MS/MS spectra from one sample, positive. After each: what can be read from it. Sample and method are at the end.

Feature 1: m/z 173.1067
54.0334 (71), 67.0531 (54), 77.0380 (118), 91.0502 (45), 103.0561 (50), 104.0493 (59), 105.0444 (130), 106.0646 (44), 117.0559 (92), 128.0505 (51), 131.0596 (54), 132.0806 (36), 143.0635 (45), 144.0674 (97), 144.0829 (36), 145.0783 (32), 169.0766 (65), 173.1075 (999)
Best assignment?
Ion formula C11H13N2+; adduct and structure open. tR 21.2 min.
Annotated peaks: 173.1075 precursor; 144.0674 C9H8N2+•; 132.0806 C9H10N+; 131.0596 C8H7N2+; 128.0505 C9H6N+; 106.0646 C7H8N+; 105.0444 C6H5N2+; 104.0493 C7H6N+; 77.0380 C6H5+; 54.0334 C3H4N+

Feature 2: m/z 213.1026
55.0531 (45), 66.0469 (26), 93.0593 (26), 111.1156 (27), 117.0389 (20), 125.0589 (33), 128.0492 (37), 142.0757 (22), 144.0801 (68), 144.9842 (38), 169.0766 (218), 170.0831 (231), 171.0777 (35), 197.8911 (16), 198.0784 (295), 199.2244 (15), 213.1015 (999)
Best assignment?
Formula C13H12N2O, ion [M+H]+. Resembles Harmine (COc1ccc2c(c1)[nH]c1c(C)nccc12) but not peak for peak; possibly an isomer. Belongs to Alkaloids and derivatives / Harmala alkaloids. tR 21.4 min.
Annotated peaks: 213.1015 precursor; 198.0784 C12H10N2O+•; 170.0831 C11H10N2+•; 169.0766 C11H9N2+; 144.0801 C10H10N+; 128.0492 C9H6N+

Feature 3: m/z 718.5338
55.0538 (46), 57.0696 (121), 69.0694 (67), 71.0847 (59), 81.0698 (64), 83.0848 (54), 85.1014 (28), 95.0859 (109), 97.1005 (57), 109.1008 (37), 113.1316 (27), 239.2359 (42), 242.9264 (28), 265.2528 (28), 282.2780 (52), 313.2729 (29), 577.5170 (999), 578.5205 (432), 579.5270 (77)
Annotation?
phosphatidylethanolamine; PE 34:1; C39H76NO8P; [M+H]+. Only the total of carbons and double bonds is known. tR 21.2 min.
Annotated peaks: 577.5170 C37H69O4+; 282.2780 C18H36NO+; 239.2359 C16H31O+; 97.1005 C7H13+; 95.0859 C7H11+; 83.0848 C6H11+; 81.0698 C6H9+; 71.0847 C5H11+; 69.0694 C5H9+; 57.0696 C4H9+; 55.0538 C4H7+

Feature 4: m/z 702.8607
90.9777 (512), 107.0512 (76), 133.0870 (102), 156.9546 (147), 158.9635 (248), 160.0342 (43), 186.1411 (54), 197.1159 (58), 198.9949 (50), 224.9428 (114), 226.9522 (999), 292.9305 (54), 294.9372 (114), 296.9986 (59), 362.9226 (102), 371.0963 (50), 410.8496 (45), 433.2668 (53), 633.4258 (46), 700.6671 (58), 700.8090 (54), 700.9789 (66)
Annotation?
No confident match or formula. tR 21.3 min.

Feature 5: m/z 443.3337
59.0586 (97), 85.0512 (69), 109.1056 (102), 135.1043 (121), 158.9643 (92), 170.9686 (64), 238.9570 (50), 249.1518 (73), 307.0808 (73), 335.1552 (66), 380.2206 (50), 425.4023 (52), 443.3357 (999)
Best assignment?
Unassigned. tR 21.3 min.

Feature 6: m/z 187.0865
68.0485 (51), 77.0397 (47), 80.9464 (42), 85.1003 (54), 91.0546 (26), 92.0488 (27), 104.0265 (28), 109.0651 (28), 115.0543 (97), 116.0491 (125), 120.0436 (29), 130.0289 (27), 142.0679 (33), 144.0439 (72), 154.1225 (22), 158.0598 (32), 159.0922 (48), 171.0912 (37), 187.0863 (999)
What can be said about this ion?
Ion formula C11H11N2O+; adduct and structure open. tR 21.3 min.
Annotated peaks: 187.0863 precursor; 159.0922 C10H11N2+; 158.0598 C10H8NO+; 144.0439 C9H6NO+; 120.0436 C7H6NO+; 116.0491 C8H6N+; 115.0543 C9H7+; 109.0651 C7H9O+; 104.0265 C7H4O+•; 92.0488 C6H6N+; 91.0546 C7H7+; 68.0485 C4H6N+

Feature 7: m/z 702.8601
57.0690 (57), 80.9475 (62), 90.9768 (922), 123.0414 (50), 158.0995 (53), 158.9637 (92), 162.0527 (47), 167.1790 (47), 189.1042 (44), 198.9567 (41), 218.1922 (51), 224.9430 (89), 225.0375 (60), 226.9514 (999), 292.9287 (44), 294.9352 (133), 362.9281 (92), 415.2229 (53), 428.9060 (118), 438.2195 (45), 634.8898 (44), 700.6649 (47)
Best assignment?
Not annotated. tR 21.3 min.

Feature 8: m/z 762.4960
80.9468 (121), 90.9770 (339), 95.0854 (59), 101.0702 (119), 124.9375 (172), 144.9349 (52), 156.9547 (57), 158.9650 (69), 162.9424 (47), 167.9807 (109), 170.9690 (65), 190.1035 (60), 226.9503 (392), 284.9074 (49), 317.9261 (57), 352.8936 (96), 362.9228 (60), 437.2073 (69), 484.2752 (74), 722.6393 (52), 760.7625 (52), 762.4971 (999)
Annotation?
Unassigned. tR 21.4 min.

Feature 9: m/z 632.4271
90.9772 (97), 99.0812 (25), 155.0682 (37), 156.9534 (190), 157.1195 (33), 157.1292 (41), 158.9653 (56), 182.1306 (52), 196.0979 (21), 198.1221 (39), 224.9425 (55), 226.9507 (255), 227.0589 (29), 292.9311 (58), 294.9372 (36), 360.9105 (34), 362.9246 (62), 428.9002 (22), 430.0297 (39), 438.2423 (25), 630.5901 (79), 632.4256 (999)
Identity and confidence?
Unknown. tR 21.2 min.

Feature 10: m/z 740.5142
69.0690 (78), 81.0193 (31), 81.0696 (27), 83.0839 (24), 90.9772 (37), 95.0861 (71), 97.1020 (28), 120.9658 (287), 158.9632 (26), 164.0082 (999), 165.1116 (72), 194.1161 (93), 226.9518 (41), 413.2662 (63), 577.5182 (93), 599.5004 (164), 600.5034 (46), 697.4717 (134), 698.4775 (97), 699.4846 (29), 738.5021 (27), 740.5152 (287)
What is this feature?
Unknown. tR 21.4 min.

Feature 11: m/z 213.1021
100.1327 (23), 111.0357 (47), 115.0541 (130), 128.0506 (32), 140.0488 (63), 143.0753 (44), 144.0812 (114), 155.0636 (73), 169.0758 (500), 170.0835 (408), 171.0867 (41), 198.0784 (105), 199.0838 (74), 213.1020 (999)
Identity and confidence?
C13H12N2O, seen as [M+H]+. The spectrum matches Harmine, O(C)c1ccc2c(c1)[nH]c1c(C)nccc12 (MSI level 2). Regioisomers cannot be ruled out by MS2. Class: Harmala alkaloids. tR 21.4 min.
Annotated peaks: 213.1020 precursor; 198.0784 C12H10N2O+•; 170.0835 C11H10N2+•; 169.0758 C11H9N2+; 144.0812 C10H10N+; 140.0488 C10H6N+; 115.0541 C9H7+

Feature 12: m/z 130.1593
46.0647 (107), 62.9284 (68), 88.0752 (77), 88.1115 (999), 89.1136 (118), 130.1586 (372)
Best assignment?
Ion formula C8H20N+; adduct and structure open. Likely class: Organonitrogen compounds. tR 21.3 min.
Annotated peaks: 130.1586 precursor; 88.1115 C5H14N+; 46.0647 C2H8N+

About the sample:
Species: Pseudomonas aeruginosa
Acquired on: timsTOF Pro
Method: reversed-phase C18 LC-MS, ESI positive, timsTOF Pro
Strain: isolate ESP088
Medium: LB medium
Time: grown to OD600 about 2
Extract: methanol
Material: bacterial cell pellet
Title: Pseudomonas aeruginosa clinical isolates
Keywords: Pseudomonas aeruginosa
